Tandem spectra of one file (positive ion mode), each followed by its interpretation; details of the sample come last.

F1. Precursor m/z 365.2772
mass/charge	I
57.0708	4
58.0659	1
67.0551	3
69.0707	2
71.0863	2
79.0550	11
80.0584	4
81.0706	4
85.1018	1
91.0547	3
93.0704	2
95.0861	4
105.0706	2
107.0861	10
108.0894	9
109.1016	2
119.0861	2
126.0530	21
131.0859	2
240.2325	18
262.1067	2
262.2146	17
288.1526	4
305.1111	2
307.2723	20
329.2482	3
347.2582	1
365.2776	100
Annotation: [M+Na]+ of C19H38N2O3: Lauramidopropyl betaine, CCCCCCCCCCCC(=O)NCCC[N+](C)(C)CC(=O)[O-], or an isomer much like it. Likely class: Carboxylic acids and derivatives. Estimated probability 0.92. Eluted at 162 s.
Possible structures for C19H38N2O3 [M+Na]+ (probability): 0.92 Lauramidopropyl betaine, CCCCCCCCCCCC(=O)NCCC[N+](C)(C)CC(=O)[O-]; 0.08 something else
Annotated peaks: 57.0708 C4H9+; 58.0659 C3H8N+; 67.0551 C5H7+; 69.0707 C5H9+; 71.0863 C5H11+; 79.0550 C6H7+; 81.0706 C6H9+; 85.1018 C6H13+; 91.0547 C7H7+; 93.0704 C7H9+; 95.0861 C7H11+; 105.0706 C8H9+; 107.0861 C8H11+; 109.1016 C8H13+; 119.0861 C9H11+; 126.0530 C4H9NNaO2+; 131.0859 C10H11+; 262.2146 C15H29NNaO+; 365.2776 precursor

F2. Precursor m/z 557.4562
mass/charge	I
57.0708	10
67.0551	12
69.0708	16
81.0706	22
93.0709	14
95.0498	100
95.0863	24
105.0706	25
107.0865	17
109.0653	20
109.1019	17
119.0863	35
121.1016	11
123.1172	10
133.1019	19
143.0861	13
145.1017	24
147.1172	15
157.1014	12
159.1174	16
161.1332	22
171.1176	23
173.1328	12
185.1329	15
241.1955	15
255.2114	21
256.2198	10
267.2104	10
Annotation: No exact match. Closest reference: a known compound, CC(C(O)C=CC(C)(C)O)C1CCC2(C)C3C(=O)C=C4C(CCC(O)C4(C)C)C3(C)CCC12C ([M+H]+ 473.3625), shifted by +84.0939 (+C6H12). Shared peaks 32, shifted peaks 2. Likely C36H60O4, observed as [M+H]+. The scaffold is a hypothesis. Eluted at 305 s.
Annotated peaks: 67.0551 C5H7+; 69.0708 C5H9+; 81.0706 C6H9+; 93.0709 C7H9+; 95.0498 C6H7O+; 95.0863 C7H11+; 105.0706 C8H9+; 107.0865 C8H11+; 109.0653 C7H9O+; 109.1019 C8H13+; 119.0863 C9H11+; 121.1016 C9H13+; 123.1172 C9H15+; 133.1019 C10H13+; 143.0861 C11H11+; 145.1017 C11H13+; 147.1172 C11H15+; 157.1014 C12H13+; 159.1174 C12H15+; 161.1332 C12H17+; 171.1176 C13H15+; 173.1328 C13H17+; 185.1329 C14H17+; 241.1955 C18H25+; 255.2114 C19H27+

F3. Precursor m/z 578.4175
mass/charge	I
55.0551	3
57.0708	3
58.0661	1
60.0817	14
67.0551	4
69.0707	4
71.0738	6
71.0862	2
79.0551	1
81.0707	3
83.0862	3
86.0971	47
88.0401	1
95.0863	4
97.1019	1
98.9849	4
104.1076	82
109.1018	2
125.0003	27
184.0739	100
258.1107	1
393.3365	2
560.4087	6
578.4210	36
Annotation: Level 3: LPC 22:1 | C30H60NO7P | [M+H]+. Eluted at 191 s.
Annotated peaks: 60.0817 C3H10N+; 67.0551 C5H7+; 86.0971 C5H12N+; 98.9849 H4O4P+; 104.1076 C5H14NO+; 125.0003 C2H6O4P+; 184.0739 C5H15NO4P+; 560.4087 C30H59NO6P+; 578.4210 precursor

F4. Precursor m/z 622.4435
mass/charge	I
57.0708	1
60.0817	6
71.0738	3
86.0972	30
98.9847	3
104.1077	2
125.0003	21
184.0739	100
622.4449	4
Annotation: Fragments are those of a phosphatidylcholine. Mass fits PC 24:0, C32H64NO8P, as [M+H]+. Eluted at 199 s.
Annotated peaks: 60.0817 C3H10N+; 86.0972 C5H12N+; 125.0003 C2H6O4P+; 184.0739 C5H15NO4P+; 622.4449 precursor

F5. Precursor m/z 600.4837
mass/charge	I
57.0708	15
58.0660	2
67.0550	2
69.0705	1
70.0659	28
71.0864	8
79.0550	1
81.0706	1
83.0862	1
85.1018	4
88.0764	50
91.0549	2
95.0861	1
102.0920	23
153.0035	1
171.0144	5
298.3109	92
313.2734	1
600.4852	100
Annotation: The ion is best explained as C34H66NO7+. Eluted at 214 s.
Annotated peaks: 57.0708 C4H9+; 70.0659 C4H8N+; 71.0864 C5H11+; 85.1018 C6H13+; 88.0764 C4H10NO+; 102.0920 C5H12NO+; 298.3109 C19H40NO+; 600.4852 precursor

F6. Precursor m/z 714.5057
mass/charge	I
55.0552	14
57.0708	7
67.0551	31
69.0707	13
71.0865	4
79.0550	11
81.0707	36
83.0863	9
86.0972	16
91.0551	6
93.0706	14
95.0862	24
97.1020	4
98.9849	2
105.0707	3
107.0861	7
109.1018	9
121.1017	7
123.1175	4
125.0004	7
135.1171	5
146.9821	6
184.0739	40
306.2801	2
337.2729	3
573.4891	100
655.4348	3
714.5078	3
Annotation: Ion formula C37H74NNaO8P+; adduct and structure open. This ion alone may not settle the call. Estimated probability 0.96. Eluted at 224 s.
Annotated peaks: 55.0552 C4H7+; 57.0708 C4H9+; 67.0551 C5H7+; 69.0707 C5H9+; 71.0865 C5H11+; 79.0550 C6H7+; 81.0707 C6H9+; 83.0863 C6H11+; 86.0972 C5H12N+; 91.0551 C7H7+; 93.0706 C7H9+; 95.0862 C7H11+; 107.0861 C8H11+; 109.1018 C8H13+; 121.1017 C9H13+; 135.1171 C10H15+; 146.9821 C2H5NaO4P+; 573.4891 C35H66NaO4+; 714.5078 precursor

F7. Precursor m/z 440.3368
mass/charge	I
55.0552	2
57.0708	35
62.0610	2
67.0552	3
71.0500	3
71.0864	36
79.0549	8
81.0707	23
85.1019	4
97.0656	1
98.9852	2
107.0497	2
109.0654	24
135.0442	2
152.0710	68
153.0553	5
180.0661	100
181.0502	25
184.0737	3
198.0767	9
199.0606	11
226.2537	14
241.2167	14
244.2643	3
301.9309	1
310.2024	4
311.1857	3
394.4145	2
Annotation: Ion formula C25H46NO5+; adduct and structure open. Estimated probability 0.95. Eluted at 198 s.
Annotated peaks: 57.0708 C4H9+; 71.0864 C5H11+; 79.0549 C6H7+; 81.0707 C6H9+; 85.1019 C6H13+; 109.0654 C7H9O+; 152.0710 C8H10NO2+; 153.0553 C8H9O3+; 180.0661 C9H10NO3+; 181.0502 C9H9O4+; 198.0767 C9H12NO4+; 199.0606 C9H11O5+; 226.2537 C15H32N+; 241.2167 C15H29O2+; 310.2024 C17H28NO4+

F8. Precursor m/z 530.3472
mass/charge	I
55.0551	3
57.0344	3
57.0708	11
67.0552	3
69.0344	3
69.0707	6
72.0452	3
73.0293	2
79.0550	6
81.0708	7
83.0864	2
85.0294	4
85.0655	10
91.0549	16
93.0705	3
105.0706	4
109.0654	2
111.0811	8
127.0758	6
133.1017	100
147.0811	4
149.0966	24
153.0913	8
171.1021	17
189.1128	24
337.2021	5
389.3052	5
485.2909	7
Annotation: Ion C31H48NO6+, likely [M+NH4]+ of C31H44O6; structure open. Likely class: Benzene and substituted derivatives. Estimated probability 0.90. Eluted at 192 s.
Annotated peaks: 57.0708 C4H9+; 69.0707 C5H9+; 79.0550 C6H7+; 81.0708 C6H9+; 85.0655 C5H9O+; 91.0549 C7H7+; 111.0811 C7H11O+; 127.0758 C7H11O2+; 133.1017 C10H13+; 149.0966 C10H13O+; 153.0913 C9H13O2+; 171.1021 C9H15O3+; 189.1128 C9H17O4+; 337.2021 C19H29O5+; 485.2909 C29H41O6+

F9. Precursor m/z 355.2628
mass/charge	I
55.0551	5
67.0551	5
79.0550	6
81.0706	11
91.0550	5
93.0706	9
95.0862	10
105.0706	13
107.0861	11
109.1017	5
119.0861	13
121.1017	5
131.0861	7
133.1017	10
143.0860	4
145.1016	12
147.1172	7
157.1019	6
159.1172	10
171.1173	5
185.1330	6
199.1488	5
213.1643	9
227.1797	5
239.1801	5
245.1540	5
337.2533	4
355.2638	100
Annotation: Ion formula C24H35O2+; adduct and structure open. Likely class: Steroids and steroid derivatives. Estimated probability 1.00. Eluted at 162 s.
Annotated peaks: 55.0551 C4H7+; 67.0551 C5H7+; 79.0550 C6H7+; 81.0706 C6H9+; 91.0550 C7H7+; 93.0706 C7H9+; 95.0862 C7H11+; 105.0706 C8H9+; 107.0861 C8H11+; 109.1017 C8H13+; 119.0861 C9H11+; 121.1017 C9H13+; 131.0861 C10H11+; 133.1017 C10H13+; 143.0860 C11H11+; 145.1016 C11H13+; 147.1172 C11H15+; 157.1019 C12H13+; 159.1172 C12H15+; 171.1173 C13H15+; 185.1330 C14H17+; 199.1488 C15H19+; 213.1643 C16H21+; 239.1801 C18H23+; 245.1540 C16H21O2+; 337.2533 C24H33O+; 355.2638 precursor

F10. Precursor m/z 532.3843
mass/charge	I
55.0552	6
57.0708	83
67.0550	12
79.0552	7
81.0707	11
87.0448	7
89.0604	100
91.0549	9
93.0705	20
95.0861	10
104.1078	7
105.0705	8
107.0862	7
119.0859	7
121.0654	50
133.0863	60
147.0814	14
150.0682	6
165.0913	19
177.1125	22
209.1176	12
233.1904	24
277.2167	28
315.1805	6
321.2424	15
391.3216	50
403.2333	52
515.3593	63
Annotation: Ion formula C28H54NO8+; adduct and structure open. Likely class: Benzene and substituted derivatives. Estimated probability 0.99. Eluted at 181 s.
Annotated peaks: 55.0552 C4H7+; 57.0708 C4H9+; 67.0550 C5H7+; 79.0552 C6H7+; 81.0707 C6H9+; 87.0448 C4H7O2+; 91.0549 C7H7+; 93.0705 C7H9+; 95.0861 C7H11+; 105.0705 C8H9+; 107.0862 C8H11+; 119.0859 C9H11+; 121.0654 C8H9O+; 147.0814 C10H11O+; 165.0913 C10H13O2+; 209.1176 C12H17O3+; 233.1904 C16H25O+; 277.2167 C18H29O2+; 391.3216 C25H43O3+; 403.2333 C20H35O8+; 515.3593 C28H51O8+

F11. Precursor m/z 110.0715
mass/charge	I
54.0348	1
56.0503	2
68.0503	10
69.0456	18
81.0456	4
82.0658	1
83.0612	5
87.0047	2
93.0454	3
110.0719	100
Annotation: Ion formula C5H8N3+; adduct and structure open. Estimated probability 1.00. Eluted at 305 s.
Annotated peaks: 54.0348 C3H4N+; 56.0503 C3H6N+; 68.0503 C4H6N+; 69.0456 C3H5N2+; 81.0456 C4H5N2+; 83.0612 C4H7N2+; 93.0454 C5H5N2+; 110.0719 precursor

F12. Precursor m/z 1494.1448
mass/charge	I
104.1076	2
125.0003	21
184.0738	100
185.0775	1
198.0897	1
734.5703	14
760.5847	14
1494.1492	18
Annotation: No annotation. Eluted at 216 s.

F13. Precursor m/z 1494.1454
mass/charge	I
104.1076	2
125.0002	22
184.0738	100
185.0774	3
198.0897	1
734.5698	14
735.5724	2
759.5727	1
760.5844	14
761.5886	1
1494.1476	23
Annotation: No annotation. Eluted at 277 s.

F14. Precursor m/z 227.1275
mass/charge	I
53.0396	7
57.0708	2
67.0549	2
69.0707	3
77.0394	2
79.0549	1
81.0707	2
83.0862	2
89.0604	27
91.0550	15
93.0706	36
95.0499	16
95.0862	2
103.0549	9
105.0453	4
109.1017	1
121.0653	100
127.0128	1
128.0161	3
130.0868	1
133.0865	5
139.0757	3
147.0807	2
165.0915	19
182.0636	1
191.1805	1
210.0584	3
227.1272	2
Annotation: Tentative composition C12H19O4+. Estimated probability 0.82. Eluted at 182 s.
Annotated peaks: 53.0396 C4H5+; 89.0604 C4H9O2+; 91.0550 C7H7+; 93.0706 C7H9+; 95.0499 C6H7O+; 103.0549 C8H7+; 121.0653 C8H9O+; 133.0865 C6H13O3+; 165.0915 C10H13O2+; 227.1272 precursor

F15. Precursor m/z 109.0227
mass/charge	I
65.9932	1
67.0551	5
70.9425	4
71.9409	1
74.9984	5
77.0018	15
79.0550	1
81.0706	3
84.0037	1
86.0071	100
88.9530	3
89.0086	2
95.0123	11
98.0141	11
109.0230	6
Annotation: Not annotated. Eluted at 365 s.

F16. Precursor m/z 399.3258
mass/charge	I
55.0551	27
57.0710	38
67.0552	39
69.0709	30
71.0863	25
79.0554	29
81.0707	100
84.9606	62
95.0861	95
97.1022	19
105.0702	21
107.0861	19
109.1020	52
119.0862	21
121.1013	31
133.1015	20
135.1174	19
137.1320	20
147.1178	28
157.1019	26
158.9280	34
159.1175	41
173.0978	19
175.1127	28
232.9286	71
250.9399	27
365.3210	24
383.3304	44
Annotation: Ion formula C27H43O2+; adduct and structure open. Likely class: Steroids and steroid derivatives. Estimated probability 0.91. Eluted at 367 s.
Possible structures for C27H42O2 [M+H]+ (probability): 0.12 CC(C)=CCCC(C)C1CCC2C3C(=O)C=C4CC(O)CCC4(C)C3CCC12C; 0.08 CC(CCCC(C)(C)O)C1CCC2C3C(=O)C=C4C=CCCC4(C)C3CCC12C; 0.03 CC(C)=CCCC(C)C1CCC2C3CC(=O)C4=CC(O)CCC4(C)C3CCC12C (in silico); 0.77 something else
Annotated peaks: 55.0551 C4H7+; 57.0710 C4H9+; 67.0552 C5H7+; 69.0709 C5H9+; 71.0863 C5H11+; 79.0554 C6H7+; 81.0707 C6H9+; 95.0861 C7H11+; 97.1022 C7H13+; 105.0702 C8H9+; 107.0861 C8H11+; 109.1020 C8H13+; 119.0862 C9H11+; 121.1013 C9H13+; 133.1015 C10H13+; 135.1174 C10H15+; 147.1178 C11H15+; 157.1019 C12H13+; 159.1175 C12H15+; 173.0978 C12H13O+; 175.1127 C12H15O+

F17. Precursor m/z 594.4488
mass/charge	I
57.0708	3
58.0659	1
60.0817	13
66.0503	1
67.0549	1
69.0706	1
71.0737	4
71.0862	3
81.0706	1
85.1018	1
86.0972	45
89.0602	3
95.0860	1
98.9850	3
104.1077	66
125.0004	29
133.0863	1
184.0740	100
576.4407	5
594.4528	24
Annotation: Fragments are those of a lysophosphatidylcholine. Mass fits LPC 23:0, C31H64NO7P, as [M+H]+. Eluted at 203 s.
Annotated peaks: 60.0817 C3H10N+; 86.0972 C5H12N+; 104.1077 C5H14NO+; 125.0004 C2H6O4P+; 184.0740 C5H15NO4P+; 576.4407 C31H63NO6P+; 594.4528 precursor

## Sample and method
Organism or sample type: Mus musculus
Mass spectrometer: Q Exactive Plus
Extract: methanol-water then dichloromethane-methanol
Health: healthy
Method: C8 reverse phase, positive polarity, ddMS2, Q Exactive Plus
Treatment: uninfected control
Material: lung tissue
Latitude and longitude as deposited: 35.19 N, 97.44 W
Study: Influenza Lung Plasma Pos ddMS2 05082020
